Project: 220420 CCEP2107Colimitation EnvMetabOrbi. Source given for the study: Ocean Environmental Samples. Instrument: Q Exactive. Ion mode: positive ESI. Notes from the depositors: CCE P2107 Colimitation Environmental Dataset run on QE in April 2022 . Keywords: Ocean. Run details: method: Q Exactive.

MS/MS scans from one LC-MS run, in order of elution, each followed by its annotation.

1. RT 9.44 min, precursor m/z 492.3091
81.0701 43 C6H9+
86.0966 196 C5H12N+
104.1071 876 C5H14NO+
125.0000 82 C2H6O4P+
184.0736 999 C5H15NO4P+
236.1499 42
474.2983 72 C24H45NO6P+ loss of H2O
Result: Level 3: LPC 16:2 | C24H46NO7P | [M+H]+.

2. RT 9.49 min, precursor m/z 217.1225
79.0545 69 C6H7+
91.0543 64 C7H7+
97.0285 526 C5H5O2+
105.0700 101 C8H9+
107.0856 58 C8H11+
110.0363 29
111.0441 25 C6H7O2+
117.0699 37 C9H9+
119.0856 33 C9H11+ loss of C5H6O2
123.0441 170 C7H7O2+ loss of C7H10
129.0699 49 C10H9+ loss of C4H8O2
131.0492 23 C9H7O+ loss of C5H10O
133.1013 227 C10H13+ loss of C4H4O2
147.0441 47 C9H7O2+ loss of C5H10
147.1169 44 C11H15+ loss of C3H2O2
161.0599 30 C10H9O2+ loss of C4H8
173.0599 85 C11H9O2+ loss of C3H8
174.0677 133 C11H10O2+•
175.0755 55 C11H11O2+ loss of C3H6
187.0754 83 C12H11O2+ loss of C2H6
188.0832 65 C12H12O2+•
189.0911 22 C12H13O2+ loss of C2H4
217.1225 999 C14H17O2+ (precursor)
Result: Ion formula C14H17O2+; adduct and structure open.

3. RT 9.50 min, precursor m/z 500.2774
79.0545 239 C6H7+
81.0701 218 C6H9+
91.0543 304 C7H7+
93.0700 292 C7H9+
95.0856 217 C7H11+
97.0649 91 C6H9O+
105.0700 206 C8H9+
107.0857 169 C8H11+
109.1013 80 C8H13+
117.0700 184 C9H9+
119.0857 223 C9H11+
121.1013 131 C9H13+
129.0549 141 C6H9O3+
129.0698 92 C10H9+
131.0857 256 C10H11+
133.1013 134 C10H13+
135.1169 63 C10H15+
143.0858 70 C11H11+
145.1014 163 C11H13+
147.1170 81 C11H15+
157.1014 77 C12H13+
159.1171 122 C12H15+
169.1013 51 C13H13+
171.1170 61 C13H15+
173.1327 77 C13H17+
185.1327 63 C14H17+
201.1640 111 C15H21+
359.2586 999 C23H35O3+
Result: Lipid: LPE 20:5 (C25H42NO7P, [M+H]+).

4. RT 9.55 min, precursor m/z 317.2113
79.0545 531 C6H7+
81.0701 999 C6H9+
91.0543 792 C7H7+
93.0700 777 C7H9+
95.0856 524 C7H11+
97.0650 636 C6H9O+
105.0700 828 C8H9+
107.0857 734 C8H11+
109.0650 553 C7H9O+
117.0700 631 C9H9+
119.0856 820 C9H11+
131.0857 802 C10H11+
133.0650 534 C9H9O+
133.1013 777 C10H13+
135.0806 734 C9H11O+
143.0857 530 C11H11+
145.1013 793 C11H13+
157.1013 616 C12H13+
163.0756 676 C10H11O2+
169.1013 596 C13H13+
171.1169 526 C13H15+
183.1171 504 C14H15+
195.1015 826 C11H15O3+
197.1328 553 C15H17+
205.1225 490 C13H17O2+
299.1646 533
299.2009 972 C20H27O2+ loss of H2O
317.2116 921 C20H29O3+ (precursor)
Result: Ion formula C20H29O3+; adduct and structure open.
Possible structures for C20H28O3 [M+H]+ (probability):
  CC(C)c1ccc2c(c1)C(O)CC1C(C)(C(=O)O)CCCC21C: 0.08
  hydroxyretinoate, CC(C=CC1=C(C)C(O)CCC1(C)C)=CC=CC(C)=CC(=O)O: 0.06
  CCC=CC=COC=CC=CCC=CCC=CCCCC(=O)O: 0.05
  CC=CC1CC2OC2C1C=CCC=CCC=CCCCC(=O)O: 0.04
  something else: 0.77

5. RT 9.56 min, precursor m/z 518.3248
86.0965 209 C5H12N+
104.1070 707 C5H14NO+
124.9999 88 C2H6O4P+
184.0734 999 C5H15NO4P+
500.3138 46 C26H47NO6P+ loss of H2O
518.3240 87 C26H49NO7P+ (precursor)
Result: LPC 18:3, C26H48NO7P, [M+H]+; lysophosphatidylcholine by its class-specific fragments.

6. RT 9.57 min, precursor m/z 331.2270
79.0545 343 C6H7+
81.0701 413 C6H9+
91.0543 461 C7H7+
93.0700 473 C7H9+
95.0856 382 C7H11+
97.0649 356 C6H9O+
101.0598 750 C5H9O2+
105.0700 534 C8H9+
107.0856 437 C8H11+
111.0442 999 C6H7O2+
115.0755 410 C6H11O2+
117.0700 490 C9H9+
119.0856 417 C9H11+
129.0548 742 C6H9O3+
129.0697 359 C10H9+
131.0856 640 C10H11+
133.1013 312 C10H13+
143.0856 417 C11H11+
145.1013 548 C11H13+
157.1013 323 C12H13+
159.1170 313 C12H15+
169.1012 307 C13H13+
171.1169 428 C13H15+
187.1483 498 C14H19+
215.1072 331 C14H15O2+
296.1729 497
299.2009 403 C20H27O2+ loss of CH4O
331.2272 458 C21H31O3+ (precursor)
Result: Ion formula C21H31O3+; adduct and structure open.

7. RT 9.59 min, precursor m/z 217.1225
79.0544 52 C6H7+
91.0543 51 C7H7+
97.0285 395 C5H5O2+
105.0700 77 C8H9+
107.0856 42 C8H11+
110.0363 23
111.0441 17 C6H7O2+
117.0699 31 C9H9+
119.0856 25 C9H11+ loss of C5H6O2
123.0441 126 C7H7O2+ loss of C7H10
129.0699 40 C10H9+ loss of C4H8O2
131.0492 17 C9H7O+ loss of C5H10O
133.1012 173 C10H13+ loss of C4H4O2
147.0441 46 C9H7O2+ loss of C5H10
147.1168 30 C11H15+ loss of C3H2O2
161.0598 24 C10H9O2+ loss of C4H8
173.0598 67 C11H9O2+ loss of C3H8
174.0676 117 C11H10O2+•
175.0754 44 C11H11O2+ loss of C3H6
187.0754 69 C12H11O2+ loss of C2H6
188.0832 57 C12H12O2+•
189.0911 17 C12H13O2+ loss of C2H4
217.1225 999 C14H17O2+ (precursor)
Result: Ion formula C14H17O2+; adduct and structure open.

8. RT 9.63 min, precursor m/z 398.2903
79.0544 228 C6H7+
81.0700 330 C6H9+
91.0542 467 C7H7+
93.0699 264 C7H9+
95.0855 156 C7H11+
97.0648 153 C6H9O+
105.0699 609 C8H9+
107.0855 172 C8H11+
117.0698 293 C9H9+
119.0855 472 C9H11+
129.0698 230 C10H9+
131.0855 357 C10H11+
133.1012 184 C10H13+
141.0698 227 C11H9+
143.0856 259 C11H11+
145.1012 531 C11H13+
147.1168 999 C11H15+
149.0961 198 C10H13O+
155.0855 160 C12H11+
157.1012 277 C12H13+
159.1169 341 C12H15+
169.1012 359 C13H13+
171.1168 197 C13H15+
183.1168 335 C14H15+
185.1323 160 C14H17+
187.1117 413 C13H15O+
201.1273 240 C14H17O+
219.1380 336
Result: C22H40NO5+; most likely C22H36O5 as [M+NH4]+. No structure assigned.

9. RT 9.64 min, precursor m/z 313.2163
79.0545 124 C6H7+
81.0701 165 C6H9+
91.0543 140 C7H7+
93.0700 157 C7H9+
95.0856 167 C7H11+
105.0700 156 C8H9+
117.0699 154 C9H9+
119.0856 158 C9H11+
129.0699 280 C10H9+
131.0856 189 C10H11+
133.1013 138 C10H13+
143.0856 257 C11H11+
145.1013 165 C11H13+
155.0855 169 C12H11+
157.1013 269 C12H13+
169.1012 247 C13H13+
171.1169 300 C13H15+
183.1170 223 C14H15+
185.1326 202 C14H17+
197.1326 230 C15H17+
211.1121 129 C15H15O+
221.1330 146
225.1277 126 C16H17O+ loss of C5H12O
237.1641 121 C18H21+ loss of C3H8O2
239.1790 281 C18H23+ loss of C3H6O2
263.1800 249 C20H23+ loss of CH6O2
281.1902 389 C20H25O+ loss of CH4O
313.2157 999 C21H29O2+ (precursor)
Result: Ion formula C21H29O2+; adduct and structure open.

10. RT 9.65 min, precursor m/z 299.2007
79.0544 138 C6H7+
81.0701 161 C6H9+
91.0543 170 C7H7+
93.0700 197 C7H9+
95.0856 197 C7H11+
105.0700 173 C8H9+
117.0700 185 C9H9+
119.0857 171 C9H11+
129.0699 254 C10H9+
131.0856 255 C10H11+
133.1013 175 C10H13+
143.0856 269 C11H11+
145.1013 200 C11H13+
155.0856 154 C12H11+
157.1014 304 C12H13+
159.1170 133 C12H15+
169.1012 257 C13H13+
171.1169 262 C13H15+
183.1170 210 C14H15+
185.0963 164 C13H13O+
185.1324 172 C14H17+
187.1119 176 C13H15O+
197.1326 161 C15H17+
211.1122 152 C15H15O+ loss of C5H12O
229.1225 213 C15H17O2+ loss of C5H10
263.1793 132 C20H23+ loss of 2 H2O
281.1893 265 C20H25O+ loss of H2O
299.2002 999 C20H27O2+ (precursor)
Result: Ion formula C20H27O2+; adduct and structure open.

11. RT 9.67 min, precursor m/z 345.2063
81.0701 214 C6H9+
91.0543 259 C7H7+
93.0700 225 C7H9+
95.0492 205 C6H7O+
95.0857 208 C7H11+
97.0649 999 C6H9O+
105.0700 261 C8H9+
109.0285 296 C6H5O2+
111.0442 279 C6H7O2+
117.0700 238 C9H9+
119.0856 358 C9H11+
131.0856 207 C10H11+
133.1013 199 C10H13+
143.0857 197 C11H11+
151.0755 197 C9H11O2+
161.0963 295 C11H13O+
169.1012 214 C13H13+
173.0962 201 C12H13O+
187.1119 264 C13H15O+
201.0911 249 C13H13O2+
215.1070 294 C14H15O2+
217.1225 218 C14H17O2+
247.1331 256 C15H19O3+ loss of C6H10O
267.1746 320 C19H23O+ loss of C2H6O3
295.1691 291 C20H23O2+ loss of CH6O2
313.1802 295 C20H25O3+ loss of CH4O
327.1956 205 C21H27O3+ loss of H2O
345.2060 514 C21H29O4+ (precursor)
Result: Ion formula C21H29O4+; adduct and structure open.

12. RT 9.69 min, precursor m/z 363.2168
79.0545 388 C6H7+
81.0701 422 C6H9+
91.0544 527 C7H7+
93.0700 430 C7H9+
95.0492 308 C6H7O+
95.0857 389 C7H11+
97.0649 999 C6H9O+
105.0700 469 C8H9+
107.0492 321 C7H7O+
107.0857 310 C8H11+
111.0442 427 C6H7O2+
117.0699 411 C9H9+
119.0857 628 C9H11+
121.0649 358 C8H9O+
129.0700 285 C10H9+
131.0856 488 C10H11+
133.1013 407 C10H13+
143.0857 396 C11H11+
145.1013 484 C11H13+
157.1013 347 C12H13+
159.1171 333 C12H15+
161.0961 390 C11H13O+
169.1013 377 C13H13+
183.1169 294 C14H15+
187.1119 478 C13H15O+
201.1279 271 C14H17O+
251.1756 700
363.2170 558 C21H31O5+ (precursor)
Result: Ion formula C21H31O5+; adduct and structure open.

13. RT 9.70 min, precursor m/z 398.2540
79.0544 446 C6H7+
81.0701 386 C6H9+
91.0543 837 C7H7+
93.0699 546 C7H9+
95.0856 290 C7H11+
105.0699 582 C8H9+
107.0855 362 C8H11+
117.0699 939 C9H9+
119.0856 560 C9H11+
121.1012 255 C9H13+
129.0699 466 C10H9+
131.0855 854 C10H11+
133.1012 636 C10H13+
141.0698 539 C11H9+
143.0856 482 C11H11+
145.1012 554 C11H13+
147.1168 318 C11H15+
155.0855 349 C12H11+
157.1013 858 C12H13+
159.1169 780 C12H15+
161.0961 686 C11H13O+
169.1012 440 C13H13+
171.1167 329 C13H15+
173.1325 440 C13H17+
183.1169 999 C14H15+
187.1117 295 C13H15O+
201.1273 966 C14H17O+
233.1537 249 C15H21O2+
Result: Ion formula C21H36NO6+; adduct and structure open.

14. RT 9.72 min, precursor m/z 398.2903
79.0544 278 C6H7+
81.0701 204 C6H9+
91.0543 589 C7H7+
93.0699 332 C7H9+
95.0856 174 C7H11+
105.0699 322 C8H9+
107.0855 230 C8H11+
117.0699 811 C9H9+
119.0856 356 C9H11+
121.1012 176 C9H13+
129.0699 272 C10H9+
131.0856 542 C10H11+
133.1012 718 C10H13+
141.0699 305 C11H9+
143.0856 313 C11H11+
145.1012 338 C11H13+
149.0962 160 C10H13O+
155.0855 205 C12H11+
157.1013 504 C12H13+
159.1169 428 C12H15+
161.0961 999 C11H13O+
169.1012 311 C13H13+
171.1168 178 C13H15+
173.1325 239 C13H17+
179.1067 170 C11H15O2+
183.1169 553 C14H15+
187.1117 189 C13H15O+
201.1274 577 C14H17O+
Result: Ion formula C22H40NO5+; adduct and structure open.

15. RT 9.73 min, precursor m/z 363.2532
79.0545 380 C6H7+
81.0701 560 C6H9+
91.0544 509 C7H7+
93.0700 728 C7H9+
95.0856 469 C7H11+
97.0649 999 C6H9O+
105.0700 650 C8H9+
107.0856 581 C8H11+
117.0700 529 C9H9+
119.0856 663 C9H11+
121.1013 379 C9H13+
129.0699 508 C10H9+
131.0857 714 C10H11+
133.1013 521 C10H13+
143.0857 624 C11H11+
145.1013 927 C11H13+
147.0807 378 C10H11O+
149.0963 371 C10H13O+
157.1015 652 C12H13+
159.1170 593 C12H15+
161.0961 400 C11H13O+
169.1014 609 C13H13+
171.1170 546 C13H15+
183.1169 541 C14H15+
187.1118 480 C13H15O+
197.1327 377
281.1905 397
313.2170 366
Result: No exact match. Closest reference: Canrenoic acid, CC12CCC(=O)C=C1C=CC1C2CCC2(C)C1CCC2(O)CCC(=O)O ([M+H]+ 359.2217), shifted by +4.0313 (+H4). So [M+H]+ of C22H34O4. The scaffold is a hypothesis.

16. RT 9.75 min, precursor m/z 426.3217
79.0546 314 C6H7+
81.0701 436 C6H9+
89.0598 999
91.0544 456 C7H7+
93.0699 326 C7H9+
95.0857 343 C7H11+
97.0651 336 C6H9O+
105.0700 472 C8H9+
107.0856 341 C8H11+
109.0650 288 C7H9O+
117.0700 407 C9H9+
119.0855 383 C9H11+
123.0806 292 C8H11O+
131.0857 407 C10H11+
133.0861 581
133.1012 422 C10H13+
135.0807 297 C9H11O+
143.0857 311 C11H11+
145.1014 438 C11H13+
157.1013 298 C12H13+
159.1171 373 C12H15+
161.0962 495 C11H13O+
169.1008 414 C13H13+
183.1169 287 C14H15+
187.1117 380 C13H15O+
235.0739 298
249.0892 670
283.1752 505
Result: C24H44NO5+; most likely C24H40O5 as [M+NH4]+. No structure assigned.

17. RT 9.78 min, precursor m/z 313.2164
81.0701 266 C6H9+
91.0543 203 C7H7+
93.0700 216 C7H9+
95.0856 340 C7H11+
105.0699 230 C8H9+
107.0855 202 C8H11+
117.0699 255 C9H9+
119.0856 245 C9H11+
129.0700 425 C10H9+
131.0856 266 C10H11+
133.1013 267 C10H13+
143.0857 411 C11H11+
145.1014 231 C11H13+
155.0856 268 C12H11+
157.1014 407 C12H13+
169.1013 336 C13H13+
171.1169 389 C13H15+
183.1170 332 C14H15+
185.1327 293 C14H17+
197.1328 325 C15H17+
211.1118 206 C15H15O+
221.1331 235
239.1432 195 C17H19O+ loss of C4H10O
239.1796 303 C18H23+ loss of C3H6O2
263.1803 394 C20H23+ loss of CH6O2
281.1901 522 C20H25O+ loss of CH4O
295.1692 275
313.2165 999 C21H29O2+ (precursor)
Result: Ion formula C21H29O2+; adduct and structure open.

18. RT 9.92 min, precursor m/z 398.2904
79.0545 183 C6H7+
81.0702 244 C6H9+
91.0543 311 C7H7+
93.0700 281 C7H9+
95.0857 207 C7H11+
97.0649 164 C6H9O+
99.0442 999 C5H7O2+
101.0599 474 C5H9O2+
105.0700 254 C8H9+
107.0856 200 C8H11+
117.0700 353 C9H9+
119.0856 261 C9H11+
121.1013 143 C9H13+
129.0548 268 C6H9O3+
129.0701 257 C10H9+
131.0705 826 C6H11O3+
131.0858 425 C10H11+
133.1013 231 C10H13+
143.0857 264 C11H11+
145.1013 328 C11H13+
157.1014 199 C12H13+
159.1170 200 C12H15+
169.1011 195 C13H13+
171.1168 184 C13H15+
183.1169 165 C14H15+
185.1330 155 C14H17+
187.1483 294 C14H19+
263.1801 144
Result: Ion formula C22H40NO5+; adduct and structure open. Class: Fatty Acyls.

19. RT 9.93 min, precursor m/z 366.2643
79.0543 134 C6H7+
81.0699 158 C6H9+
91.0541 229 C7H7+
93.0698 166 C7H9+
97.0647 250 C6H9O+
105.0697 258 C8H9+
117.0697 270 C9H9+
119.0854 200 C9H11+
129.0697 183 C10H9+
131.0853 310 C10H11+
133.1010 121 C10H13+
141.0696 222 C11H9+
143.0854 283 C11H11+
145.1010 966 C11H13+
155.0853 145 C12H11+
157.1010 218 C12H13+
159.1166 506 C12H15+
169.1010 683 C13H13+
171.1165 127 C13H15+
183.1166 314 C14H15+
185.0959 252 C13H13O+
185.1320 174 C14H17+
187.1114 999 C13H15O+
197.1321 115 C15H17+
201.1270 183 C14H17O+
211.1115 177
219.1377 869 C14H19O2+
229.1220 227
Result: Ion formula C21H36NO4+; adduct and structure open.

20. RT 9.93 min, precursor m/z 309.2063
79.0545 120 C6H7+
81.0701 252 C6H9+
91.0543 139 C7H7+
93.0700 127 C7H9+
101.0598 138 C5H9O2+
105.0700 105 C8H9+
107.0492 999 C7H7O+
109.0649 66 C7H9O+
119.0493 95 C8H7O+
119.0856 158 C9H11+
121.0649 89 C8H9O+
129.0699 69 C10H9+
131.0856 156 C10H11+
133.1013 318 C10H13+
143.0857 72 C11H11+
147.0806 80 C10H11O+
147.1169 149 C11H15+
157.1014 220 C12H13+
159.0806 192 C11H11O+
159.1169 69 C12H15+
161.0962 251 C11H13O+
175.1119 349 C12H15O+
185.0962 269
193.1225 73 C12H17O2+
203.1067 214
207.1380 172 C13H19O2+
227.1433 67 C16H19O+ loss of C2H10O3
235.1327 89 C14H19O3+ loss of C4H10O
Result: Ion formula C18H29O4+; adduct and structure open.

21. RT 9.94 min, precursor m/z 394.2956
79.0543 246 C6H7+
81.0703 267 C6H9+
91.0545 335 C7H7+
93.0700 334 C7H9+
95.0855 291 C7H11+
97.0649 999 C6H9O+
105.0700 346 C8H9+
117.0698 354 C9H9+
119.0859 348 C9H11+
121.1010 258 C9H13+
125.0962 253 C8H13O+
129.0699 280 C10H9+
131.0858 388 C10H11+
133.1013 400 C10H13+
135.0808 271 C9H11O+
143.0857 254 C11H11+
145.1012 629 C11H13+
157.1013 380 C12H13+
159.1169 468 C12H15+
169.1015 691 C13H13+
183.1167 353 C14H15+
187.1119 968 C13H15O+
201.1275 279 C14H17O+
219.1383 819 C14H19O2+
229.1228 344
299.1995 573
331.2269 392 C21H31O3+ loss of C2H9NO
394.2966 667 C23H40NO4+ (precursor)
Result: Ion formula C23H40NO4+; adduct and structure open.

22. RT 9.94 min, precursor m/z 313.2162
81.0701 138 C6H9+
91.0543 149 C7H7+
93.0700 164 C7H9+
95.0856 166 C7H11+
105.0700 138 C8H9+
117.0700 155 C9H9+
119.0857 136 C9H11+
129.0700 286 C10H9+
131.0857 173 C10H11+
143.0857 276 C11H11+
145.1014 155 C11H13+
155.0856 169 C12H11+
157.1014 323 C12H13+
169.1013 343 C13H13+
171.1170 303 C13H15+
183.1170 305 C14H15+
185.1326 237 C14H17+
197.1326 274 C15H17+
211.1123 147 C15H15O+
211.1482 144 C16H19+
221.1329 153
225.1279 137 C16H17O+ loss of C5H12O
237.1640 168 C18H21+ loss of C3H8O2
239.1792 390 C18H23+ loss of C3H6O2
253.1949 139 C19H25+ loss of C2H4O2
263.1799 298 C20H23+ loss of CH6O2
281.1902 418 C20H25O+ loss of CH4O
313.2160 999 C21H29O2+ (precursor)
Result: Ion formula C21H29O2+; adduct and structure open.
